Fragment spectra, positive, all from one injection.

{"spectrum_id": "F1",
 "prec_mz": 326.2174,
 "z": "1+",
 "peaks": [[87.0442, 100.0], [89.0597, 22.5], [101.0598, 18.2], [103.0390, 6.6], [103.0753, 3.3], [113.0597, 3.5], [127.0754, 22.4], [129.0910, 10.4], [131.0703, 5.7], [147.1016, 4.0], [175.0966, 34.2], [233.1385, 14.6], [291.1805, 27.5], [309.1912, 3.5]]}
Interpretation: Likely formula C14H28O7 ([M+NH4]+, ion C14H32NO7+). (p = 0.99). Elutes at 275 s.
Assigned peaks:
  87.0442: C4H7O2+
  89.0597: C4H9O2+
  101.0598: C5H9O2+
  103.0390: C4H7O3+
  127.0754: C7H11O2+ (C7H21NO5 lost)
  129.0910: C7H13O2+ (C7H19NO5 lost)
  131.0703: C6H11O3+ (C8H21NO4 lost)
  147.1016: C7H15O3+ (C7H17NO4 lost)
  175.0966: C8H15O4+ (C6H17NO3 lost)
  233.1385: C11H21O5+ (C3H11NO2 lost)
  291.1805: C14H27O6+ (H2O + NH3 lost)

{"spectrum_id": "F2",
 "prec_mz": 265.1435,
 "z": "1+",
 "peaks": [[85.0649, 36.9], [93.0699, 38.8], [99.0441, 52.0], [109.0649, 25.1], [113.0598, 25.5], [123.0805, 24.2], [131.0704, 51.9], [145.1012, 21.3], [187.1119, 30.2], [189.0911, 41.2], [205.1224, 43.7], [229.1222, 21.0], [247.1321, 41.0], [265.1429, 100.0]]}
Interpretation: Ion formula C15H21O4+; adduct and structure open. (p = 1.00). Elutes at 277 s.
Assigned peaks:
  85.0649: C5H9O+ (C10H12O3 lost)
  93.0699: C7H9+ (C8H12O4 lost)
  99.0441: C5H7O2+ (C10H14O2 lost)
  109.0649: C7H9O+ (C8H12O3 lost)
  113.0598: C6H9O2+ (C9H12O2 lost)
  131.0704: C6H11O3+ (C9H10O lost)
  145.1012: C11H13+ (C4H8O4 lost)
  187.1119: C13H15O+ (C2H6O3 lost)
  189.0911: C12H13O2+ (C3H8O2 lost)
  205.1224: C13H17O2+ (C2H4O2 lost)
  229.1222: C15H17O2+ (2 H2O lost)
  247.1321: C15H19O3+ (H2O lost)
  265.1429: C15H21O4+ precursor

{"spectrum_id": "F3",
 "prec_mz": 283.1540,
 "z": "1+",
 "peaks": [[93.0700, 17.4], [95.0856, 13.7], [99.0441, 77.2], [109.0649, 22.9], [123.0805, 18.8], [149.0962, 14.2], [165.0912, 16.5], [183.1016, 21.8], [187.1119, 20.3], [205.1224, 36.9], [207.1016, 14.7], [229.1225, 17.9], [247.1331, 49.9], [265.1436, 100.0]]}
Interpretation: Ion formula C15H23O5+; adduct and structure open. (p = 1.00). Elutes at 278 s.
Assigned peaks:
  93.0700: C7H9+ (C8H14O5 lost)
  95.0856: C7H11+ (C8H12O5 lost)
  99.0441: C5H7O2+ (C10H16O3 lost)
  109.0649: C7H9O+ (C8H14O4 lost)
  149.0962: C10H13O+ (C5H10O4 lost)
  165.0912: C10H13O2+ (C5H10O3 lost)
  183.1016: C10H15O3+ (C5H8O2 lost)
  187.1119: C13H15O+ (C2H8O4 lost)
  205.1224: C13H17O2+ (C2H6O3 lost)
  207.1016: C12H15O3+ (C3H8O2 lost)
  229.1225: C15H17O2+ (3 H2O lost)
  247.1331: C15H19O3+ (2 H2O lost)
  265.1436: C15H21O4+ (H2O lost)

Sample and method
Source given for the study: environmental samples
Acquired on: Q Exactive
Study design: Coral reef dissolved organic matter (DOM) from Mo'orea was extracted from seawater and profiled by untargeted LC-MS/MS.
Method: Q Exactive LC-MS/MS, PPL extract
Material: seawater DOM (PPL extract)
Setting: coral reef, Mo'orea
Dataset: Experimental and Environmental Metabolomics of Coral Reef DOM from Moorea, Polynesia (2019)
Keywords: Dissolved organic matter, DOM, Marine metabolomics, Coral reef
